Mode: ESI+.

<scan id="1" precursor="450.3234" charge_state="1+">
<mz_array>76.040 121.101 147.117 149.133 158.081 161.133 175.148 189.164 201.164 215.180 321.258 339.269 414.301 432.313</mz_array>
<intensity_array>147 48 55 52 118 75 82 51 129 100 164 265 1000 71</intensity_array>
<annotation>"C2H6NO2+" "C9H13+" "C11H15+" "C11H17+" "C7H12NO3+ (*C(C)CCC(=O)NCC(=O)O)" "C12H17+" "C13H19+" "C14H21+" "C15H21+" "C16H23+" "C24H33+" "C24H35O+" "C26H40NO3+ (2 H2O lost)" "C26H42NO4+ (H2O lost)"</annotation>
</scan>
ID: Glycoursodeoxycholic acid, C26H43NO5, [M+H]+, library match (level 2). SMILES CC(CCC(=O)NCC(=O)O)C1CCC2C3C(O)CC4CC(O)CCC4(C)C3CCC12C. Compound class: Lipids and lipid-like molecules > Steroids and steroid derivatives. Retention 4.4 min.

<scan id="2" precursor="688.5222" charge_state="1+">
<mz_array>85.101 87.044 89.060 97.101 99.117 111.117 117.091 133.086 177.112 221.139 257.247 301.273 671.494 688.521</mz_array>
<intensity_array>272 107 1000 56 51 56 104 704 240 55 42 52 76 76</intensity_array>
<annotation>"C6H13+" "C4H7O2+" "C4H9O2+" "C7H13+" "C7H15+" "C8H15+" "C6H13O2+" "C6H13O3+" "C8H17O4+" "C10H21O5+" "C16H33O2+" "C18H37O3+" "C34H71O12+ (NH3 lost)" "C34H74NO12+ (precursor)"</annotation>
</scan>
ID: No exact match. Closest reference: Polidocanol, CCCCCCCCCCCCOCCOCCOCCOCCOCCOCCOCCOCCOCCO ([M+NH4]+ 600.4681), shifted by +88.0524 (+C4H8O2). 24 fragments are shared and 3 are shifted. Formula C34H70O12, [M+NH4]+. Treat the relationship as a lead only. Retention 5.3 min.

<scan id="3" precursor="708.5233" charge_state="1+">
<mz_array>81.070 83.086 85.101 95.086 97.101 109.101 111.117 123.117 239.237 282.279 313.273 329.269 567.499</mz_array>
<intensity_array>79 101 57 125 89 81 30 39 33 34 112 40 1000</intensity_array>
<annotation>"C6H9+" "C6H11+" "C6H13+" "C7H11+" "C7H13+" "C8H13+" "" "" "" "" "C19H37O3+" "" "C35H67O5+"</annotation>
</scan>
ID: Composition C37H75NO9P+; not identified further. Retention 4.7 min.

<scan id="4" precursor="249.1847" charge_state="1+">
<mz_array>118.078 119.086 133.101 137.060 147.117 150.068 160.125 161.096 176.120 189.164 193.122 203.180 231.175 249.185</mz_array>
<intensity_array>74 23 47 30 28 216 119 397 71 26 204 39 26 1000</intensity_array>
<annotation>"C9H10+•" "C9H11+" "C10H13+" "C8H9O2+" "C11H15+" "C9H10O2+•" "C12H16+•" "C11H13O+ (C5H12O lost)" "C12H16O+•" "C14H21+ (C2H4O2 lost)" "C12H17O2+ (C4H8 lost)" "C15H23+ (CH2O2 lost)" "C16H23O+ (H2O lost)" "C16H25O2+ (precursor)"</annotation>
</scan>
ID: Composition C16H25O2+; not identified further. Retention 5.2 min.

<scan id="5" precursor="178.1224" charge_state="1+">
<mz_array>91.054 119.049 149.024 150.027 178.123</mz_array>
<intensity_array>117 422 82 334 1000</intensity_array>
<annotation>"C7H7+ (C4H9NO lost)" "C8H7O+ (C3H9N lost)" "" "" "C11H16NO+ (precursor)"</annotation>
</scan>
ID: Composition C11H16NO+; not identified further. Retention 4.4 min.
Ranked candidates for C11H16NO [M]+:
trimethyl(phenacyl)azanium, C[N+](C)(C)CC(=O)c1ccccc1, p=0.31
other, p=0.69

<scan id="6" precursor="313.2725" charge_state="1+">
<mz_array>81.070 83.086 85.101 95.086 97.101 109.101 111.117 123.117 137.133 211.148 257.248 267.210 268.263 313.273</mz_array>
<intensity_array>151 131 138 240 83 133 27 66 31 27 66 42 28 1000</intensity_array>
<annotation>"C6H9+" "C6H11+" "C6H13+" "C7H11+" "C7H13+" "C8H13+" "C8H15+" "C9H15+" "C10H17+" "" "C16H33O2+ (C3H4O lost)" "" "" "C19H37O3+ (precursor)"</annotation>
</scan>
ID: Composition C19H37O3+; not identified further. Retention 4.9 min.

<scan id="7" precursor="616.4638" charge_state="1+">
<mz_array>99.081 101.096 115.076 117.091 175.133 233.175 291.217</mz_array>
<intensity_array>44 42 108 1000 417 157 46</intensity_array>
<annotation>"C6H11O+" "C6H13O+" "C6H11O2+" "C6H13O2+" "C9H19O3+" "C12H25O4+" "C15H31O5+"</annotation>
</scan>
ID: [M+NH4]+ of C30H62O11: PPG (10), CC(O)COC(C)COC(C)COC(C)COC(C)COC(C)COC(C)COC(C)COC(C)COC(C)CO, or an isomer much like it. Class: Organooxygen compounds. Retention 4.5 min.
Ranked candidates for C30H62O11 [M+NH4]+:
PPG (10), CC(O)COC(C)COC(C)COC(C)COC(C)COC(C)COC(C)COC(C)COC(C)COC(C)CO, p=0.48
CC(O)COC(C)COC(C)COC(C)COC(C)COCC(C)OCC(C)OCC(C)OCC(C)OCC(C)O, p=0.10
other, p=0.42

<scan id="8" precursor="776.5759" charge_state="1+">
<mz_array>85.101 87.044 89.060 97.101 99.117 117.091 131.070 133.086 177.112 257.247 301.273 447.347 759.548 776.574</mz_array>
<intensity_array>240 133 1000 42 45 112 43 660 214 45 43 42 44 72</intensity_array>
<annotation>"C6H13+" "C4H7O2+" "C4H9O2+" "C7H13+" "C7H15+" "C6H13O2+" "C6H11O3+" "C6H13O3+" "C8H17O4+" "C16H33O2+" "C18H37O3+" "" "C38H79O14+ (NH3 lost)" "C38H82NO14+ (precursor)"</annotation>
</scan>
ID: Likely formula C38H78O14 ([M+NH4]+, ion C38H82NO14+). Class: Organooxygen compounds. Retention 5.3 min.
Ranked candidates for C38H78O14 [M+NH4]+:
CCCCCCCCCCCCOCCOCCOCCOCCOCCOCCOCCOCCOCCOCCOCCOCCOCCO, p=0.30
other, p=0.70

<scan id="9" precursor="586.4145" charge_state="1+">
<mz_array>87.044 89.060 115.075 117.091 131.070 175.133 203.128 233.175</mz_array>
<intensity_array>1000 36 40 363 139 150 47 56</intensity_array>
<annotation>"C4H7O2+" "" "" "C6H13O2+" "C6H11O3+" "C9H19O3+" "C10H19O4+" "C12H25O4+"</annotation>
</scan>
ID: Likely formula C28H56O11 ([M+NH4]+, ion C28H60NO11+). Retention 4.8 min.

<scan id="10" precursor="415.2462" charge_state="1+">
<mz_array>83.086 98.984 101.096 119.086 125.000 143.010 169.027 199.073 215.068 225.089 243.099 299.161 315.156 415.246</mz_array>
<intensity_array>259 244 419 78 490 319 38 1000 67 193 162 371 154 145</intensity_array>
<annotation>"C6H11+" "H4O4P+" "C6H13O+" "" "C2H6O4P+" "C2H8O5P+" "C4H10O5P+" "C6H16O5P+" "C6H16O6P+" "C8H18O5P+" "C8H20O6P+" "C12H28O6P+" "C12H28O7P+" "C18H40O8P+ (precursor)"</annotation>
</scan>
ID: [M+H]+ of C18H39O8P; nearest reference CCCCOCCOP(=O)(OCCOCCCC)OCCOCCC(C)O, or a close isomer. Retention 4.7 min.

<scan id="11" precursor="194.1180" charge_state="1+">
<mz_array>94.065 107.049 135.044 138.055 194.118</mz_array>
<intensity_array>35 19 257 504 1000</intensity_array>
<annotation>"C6H8N+" "" "C8H7O2+ (C3H9N lost)" "C7H8NO2+ (C4H8 lost)" "C11H16NO2+ (precursor)"</annotation>
</scan>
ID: Likely formula C11H15NO2 ([M+H]+, ion C11H16NO2+). Retention 4.3 min.
Ranked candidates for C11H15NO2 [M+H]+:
Butyl 4-aminobenzoate, CCCCOC(=O)c1ccc(N)cc1, p=0.19
Isobutamben, CC(C)COC(=O)c1ccc(N)cc1, p=0.12
other, p=0.69

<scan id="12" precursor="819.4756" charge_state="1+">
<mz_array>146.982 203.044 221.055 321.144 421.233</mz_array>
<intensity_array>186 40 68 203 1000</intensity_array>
<annotation>"" "" "C6H15NaO5P+" "C12H27NaO6P+" ""</annotation>
</scan>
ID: Composition C36H78NaO14P2+; not identified further. Class: Organic phosphoric acids and derivatives. Retention 5.3 min.

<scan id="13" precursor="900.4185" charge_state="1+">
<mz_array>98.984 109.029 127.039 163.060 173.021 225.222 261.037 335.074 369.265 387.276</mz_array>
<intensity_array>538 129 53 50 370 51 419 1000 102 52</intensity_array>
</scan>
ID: Unknown. Retention 4.6 min.

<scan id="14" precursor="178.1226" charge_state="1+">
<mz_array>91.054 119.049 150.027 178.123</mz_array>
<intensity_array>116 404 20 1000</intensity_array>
<annotation>"C7H7+ (C4H9NO lost)" "C8H7O+ (C3H9N lost)" "" "C11H16NO+ (precursor)"</annotation>
</scan>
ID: Composition C11H16NO+; not identified further. Retention 4.5 min.

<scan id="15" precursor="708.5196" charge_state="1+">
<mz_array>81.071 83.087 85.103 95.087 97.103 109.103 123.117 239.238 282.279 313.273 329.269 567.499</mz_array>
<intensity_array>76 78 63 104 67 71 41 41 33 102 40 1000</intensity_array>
<annotation>"" "" "" "" "" "" "C9H15+" "C16H31O+" "" "C19H37O3+" "" "C35H67O5+"</annotation>
</scan>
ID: Composition C37H75NO9P+; not identified further. Class: Glycerophospholipids. Retention 5.1 min.

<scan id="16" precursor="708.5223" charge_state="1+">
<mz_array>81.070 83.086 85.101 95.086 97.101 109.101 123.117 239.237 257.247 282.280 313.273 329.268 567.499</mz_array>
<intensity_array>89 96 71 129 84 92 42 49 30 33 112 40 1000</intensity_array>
<annotation>"C6H9+" "C6H11+" "C6H13+" "C7H11+" "C7H13+" "C8H13+" "C9H15+" "C16H31O+" "" "" "C19H37O3+" "C19H37O4+" "C35H67O5+"</annotation>
</scan>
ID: Composition C37H75NO9P+; not identified further. Retention 5.3 min.

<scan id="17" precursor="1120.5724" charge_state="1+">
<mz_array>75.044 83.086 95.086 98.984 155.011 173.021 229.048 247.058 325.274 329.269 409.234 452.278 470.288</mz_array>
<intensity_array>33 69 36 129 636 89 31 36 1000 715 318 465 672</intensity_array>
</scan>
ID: No confident match or formula. Retention 4.9 min.

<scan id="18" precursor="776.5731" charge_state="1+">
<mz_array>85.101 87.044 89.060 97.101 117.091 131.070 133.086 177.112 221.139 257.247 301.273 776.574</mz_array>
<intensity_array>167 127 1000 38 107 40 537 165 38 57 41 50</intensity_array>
<annotation>"C6H13+" "C4H7O2+" "C4H9O2+" "" "C6H13O2+" "" "C6H13O3+" "C8H17O4+" "" "C16H33O2+" "C18H37O3+" "C38H82NO14+ (precursor)"</annotation>
</scan>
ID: Likely formula C38H78O14 ([M+NH4]+, ion C38H82NO14+). Class: Organooxygen compounds. Retention 5.4 min.
Ranked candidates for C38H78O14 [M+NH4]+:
CCCCCCCCCCCCOCCOCCOCCOCCOCCOCCOCCOCCOCCOCCOCCOCCOCCO, p=0.30
other, p=0.70

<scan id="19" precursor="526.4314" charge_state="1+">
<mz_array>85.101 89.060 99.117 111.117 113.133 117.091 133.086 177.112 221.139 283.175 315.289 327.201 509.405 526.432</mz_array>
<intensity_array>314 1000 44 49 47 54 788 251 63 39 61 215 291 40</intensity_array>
<annotation>"C6H13+" "" "C7H15+" "C8H15+" "C8H17+" "C6H13O2+" "" "" "" "" "" "C14H31O8+" "C27H57O8+ (NH3 lost)" "C27H60NO8+ (precursor)"</annotation>
</scan>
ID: Likely formula C27H56O8 ([M+NH4]+, ion C27H60NO8+). Class: Organooxygen compounds. Retention 5.5 min.
Ranked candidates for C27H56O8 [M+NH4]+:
CCCCCCCCCCCCCOCCOCCOCCOCCOCCOCCOCCO, p=0.19
CCCCCCCCCCCC(C)OCCOCCOCCOCCOCCOCCOCCO (in silico), p=0.10
other, p=0.71

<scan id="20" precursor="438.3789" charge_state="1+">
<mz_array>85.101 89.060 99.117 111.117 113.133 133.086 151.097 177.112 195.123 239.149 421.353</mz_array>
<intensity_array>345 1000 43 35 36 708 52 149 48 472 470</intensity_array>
<annotation>"C6H13+" "" "C7H15+" "" "" "" "C6H15O4+" "" "C8H19O5+" "C10H23O6+" "C23H49O6+ (NH3 lost)"</annotation>
</scan>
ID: Likely formula C23H48O6 ([M+NH4]+, ion C23H52NO6+). Class: Organooxygen compounds. Retention 5.5 min.
Ranked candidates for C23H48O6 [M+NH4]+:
2-[2-[2-[2-(2-tridecoxyethoxy)ethoxy]ethoxy]ethoxy]ethanol, CCCCCCCCCCCCCOCCOCCOCCOCCOCCO, p=0.30
other, p=0.70

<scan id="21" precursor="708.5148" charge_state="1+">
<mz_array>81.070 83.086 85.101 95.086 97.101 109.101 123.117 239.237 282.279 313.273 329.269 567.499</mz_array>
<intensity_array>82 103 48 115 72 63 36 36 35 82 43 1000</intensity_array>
<annotation>"C6H9+" "C6H11+" "C6H13+" "C7H11+" "C7H13+" "C8H13+" "" "" "" "C19H37O3+" "C19H37O4+" "C35H67O5+"</annotation>
</scan>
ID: Composition C37H75NO9P+; not identified further. Class: Glycerophospholipids. Retention 4.2 min.

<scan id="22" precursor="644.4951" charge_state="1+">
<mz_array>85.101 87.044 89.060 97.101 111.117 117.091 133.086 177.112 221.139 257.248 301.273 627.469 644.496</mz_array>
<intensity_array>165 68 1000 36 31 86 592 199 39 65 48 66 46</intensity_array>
<annotation>"C6H13+" "C4H7O2+" "C4H9O2+" "C7H13+" "C8H15+" "C6H13O2+" "C6H13O3+" "C8H17O4+" "C10H21O5+" "C16H33O2+" "C18H37O3+" "C32H67O11+ (NH3 lost)" "C32H70NO11+ (precursor)"</annotation>
</scan>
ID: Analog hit: Polidocanol | CCCCCCCCCCCCOCCOCCOCCOCCOCCOCCOCCOCCOCCO | [M+NH4]+ | delta +44.0262 | +C2H4O. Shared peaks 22, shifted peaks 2. Likely C32H66O11, observed as [M+NH4]+. Treat the relationship as a lead only. Retention 5.5 min.

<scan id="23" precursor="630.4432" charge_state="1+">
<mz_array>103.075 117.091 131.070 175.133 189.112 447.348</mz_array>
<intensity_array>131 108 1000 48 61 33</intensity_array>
<annotation>"C5H11O2+" "C6H13O2+" "C6H11O3+" "C9H19O3+" "C9H17O4+" ""</annotation>
</scan>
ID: Likely formula C30H60O12 ([M+NH4]+, ion C30H64NO12+). Retention 4.5 min.
Ranked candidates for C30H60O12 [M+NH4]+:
CC(O)COC(C)COC(C)COC(C)COC(C)COC(C)COC(C)COC(C)COC(C)COC(C)C(=O)O (in silico), p=0.09
CC(O)COC(C)COC(C)COC(C)COC(C)COC(C)COC(C)COC(C)COC(C)COCCC(=O)O, p=0.06
other, p=0.85

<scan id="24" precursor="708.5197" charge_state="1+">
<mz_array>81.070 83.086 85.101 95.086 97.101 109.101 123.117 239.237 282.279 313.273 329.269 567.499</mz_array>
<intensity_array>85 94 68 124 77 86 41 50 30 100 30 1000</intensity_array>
<annotation>"C6H9+" "C6H11+" "C6H13+" "C7H11+" "C7H13+" "C8H13+" "C9H15+" "C16H31O+" "" "C19H37O3+" "" "C35H67O5+"</annotation>
</scan>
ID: Composition C37H75NO9P+; not identified further. Retention 5.0 min.

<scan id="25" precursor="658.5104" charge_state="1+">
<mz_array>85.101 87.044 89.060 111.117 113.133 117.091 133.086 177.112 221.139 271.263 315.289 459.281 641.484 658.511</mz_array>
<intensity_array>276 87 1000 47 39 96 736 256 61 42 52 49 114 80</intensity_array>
<annotation>"C6H13+" "C4H7O2+" "C4H9O2+" "C8H15+" "C8H17+" "C6H13O2+" "C6H13O3+" "C8H17O4+" "C10H21O5+" "C17H35O2+" "C19H39O3+" "" "C33H69O11+ (NH3 lost)" "C33H72NO11+ (precursor)"</annotation>
</scan>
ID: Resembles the [M+NH4]+ spectrum of Polidocanol (CCCCCCCCCCCCOCCOCCOCCOCCOCCOCCOCCOCCOCCO, m/z 600.4681); the precursor differs by +C3H6O. (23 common, 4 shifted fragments) So [M+NH4]+ of C33H68O11. The formula is firmer than the structure. Retention 5.4 min.

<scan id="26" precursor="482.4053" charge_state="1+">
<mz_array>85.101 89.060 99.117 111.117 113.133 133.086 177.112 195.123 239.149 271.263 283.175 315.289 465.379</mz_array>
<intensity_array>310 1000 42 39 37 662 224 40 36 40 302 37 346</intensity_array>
<annotation>"C6H13+" "" "C7H15+" "" "" "" "" "" "" "" "C12H27O7+" "" "C25H53O7+ (NH3 lost)"</annotation>
</scan>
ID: Likely formula C25H52O7 ([M+NH4]+, ion C25H56NO7+). Class: Organooxygen compounds. Retention 5.5 min.
Ranked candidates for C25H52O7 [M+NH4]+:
CCCCCCCCCCCCCOCCOCCOCCOCCOCCOCCO, p=0.30
CC(C)CCCCCCCCCCOCCOCCOCCOCCOCCOCCO, p=0.09
other, p=0.61

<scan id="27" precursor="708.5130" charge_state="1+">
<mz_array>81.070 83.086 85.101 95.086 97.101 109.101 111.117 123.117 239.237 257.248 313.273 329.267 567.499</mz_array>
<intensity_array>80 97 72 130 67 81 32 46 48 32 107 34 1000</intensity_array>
<annotation>"C6H9+" "C6H11+" "C6H13+" "C7H11+" "C7H13+" "C8H13+" "" "C9H15+" "C16H31O+" "" "C19H37O3+" "" "C35H67O5+"</annotation>
</scan>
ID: Composition C37H75NO9P+; not identified further. Retention 5.0 min.

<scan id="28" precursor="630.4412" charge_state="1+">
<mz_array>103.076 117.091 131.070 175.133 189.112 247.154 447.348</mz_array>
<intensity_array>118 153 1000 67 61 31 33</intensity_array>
<annotation>"C5H11O2+" "C6H13O2+" "C6H11O3+" "C9H19O3+" "C9H17O4+" "" ""</annotation>
</scan>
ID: Likely formula C30H60O12 ([M+NH4]+, ion C30H64NO12+). Retention 4.5 min.
Ranked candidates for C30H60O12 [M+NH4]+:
CC(O)COC(C)COC(C)COC(C)COC(C)COC(C)COC(C)COC(C)COC(C)COC(C)C(=O)O (in silico), p=0.09
CC(O)COC(C)COC(C)COC(C)COC(C)COC(C)COC(C)COC(C)COC(C)COCCC(=O)O, p=0.06
other, p=0.85

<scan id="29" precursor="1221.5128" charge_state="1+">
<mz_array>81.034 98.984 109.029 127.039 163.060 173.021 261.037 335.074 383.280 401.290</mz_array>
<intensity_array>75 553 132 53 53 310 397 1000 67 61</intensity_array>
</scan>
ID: No annotation. Retention 4.6 min.

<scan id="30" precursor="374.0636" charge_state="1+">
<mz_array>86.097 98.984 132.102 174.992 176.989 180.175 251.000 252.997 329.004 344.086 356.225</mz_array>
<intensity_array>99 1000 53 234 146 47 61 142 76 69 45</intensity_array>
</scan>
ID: No confident match or formula. Retention 4.6 min.

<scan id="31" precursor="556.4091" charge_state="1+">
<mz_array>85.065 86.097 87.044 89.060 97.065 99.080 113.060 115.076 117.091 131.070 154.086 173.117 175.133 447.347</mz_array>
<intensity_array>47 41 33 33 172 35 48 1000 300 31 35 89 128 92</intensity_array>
<annotation>"C5H9O+" "" "" "" "C6H9O+" "" "C6H9O2+" "C6H11O2+" "C6H13O2+" "" "" "C9H17O3+" "C9H19O3+" ""</annotation>
</scan>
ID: Likely formula C27H54O10 ([M+NH4]+, ion C27H58NO10+). Retention 4.4 min.

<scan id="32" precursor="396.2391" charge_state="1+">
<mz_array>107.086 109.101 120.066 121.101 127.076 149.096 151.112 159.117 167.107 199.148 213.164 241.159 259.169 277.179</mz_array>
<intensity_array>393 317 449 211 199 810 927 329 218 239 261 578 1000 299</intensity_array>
<annotation>"C8H11+" "C8H13+" "C4H10NO3+" "C9H13+" "C7H11O2+" "C10H13O+" "C10H15O+" "C12H15+" "C10H15O2+" "C15H19+" "C16H21+" "" "C17H23O2+" "C17H25O3+"</annotation>
</scan>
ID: Composition C21H34NO6+; not identified further. Retention 4.2 min.

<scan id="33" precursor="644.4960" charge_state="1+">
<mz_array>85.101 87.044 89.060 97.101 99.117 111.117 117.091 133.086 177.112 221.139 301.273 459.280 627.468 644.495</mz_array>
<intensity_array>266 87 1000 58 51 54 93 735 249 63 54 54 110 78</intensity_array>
<annotation>"C6H13+" "C4H7O2+" "C4H9O2+" "C7H13+" "C7H15+" "C8H15+" "C6H13O2+" "C6H13O3+" "C8H17O4+" "C10H21O5+" "C18H37O3+" "C20H43O11+" "C32H67O11+ (NH3 lost)" "C32H70NO11+ (precursor)"</annotation>
</scan>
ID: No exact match. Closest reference: Polidocanol, CCCCCCCCCCCCOCCOCCOCCOCCOCCOCCOCCOCCOCCO ([M+NH4]+ 600.4681), shifted by +44.0262 (+C2H4O). (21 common, 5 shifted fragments) That gives C32H66O11 ([M+NH4]+). Treat the relationship as a lead only. Retention 5.3 min.

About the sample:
Source: Amycolatopsis
Instrument: Q-Exactive
Study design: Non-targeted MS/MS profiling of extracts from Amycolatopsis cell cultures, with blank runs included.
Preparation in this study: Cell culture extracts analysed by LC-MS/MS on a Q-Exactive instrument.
Method: Q-Exactive LC-MS/MS
Material: cell culture extract
Dataset: Amycolatopsis Extracts
Repository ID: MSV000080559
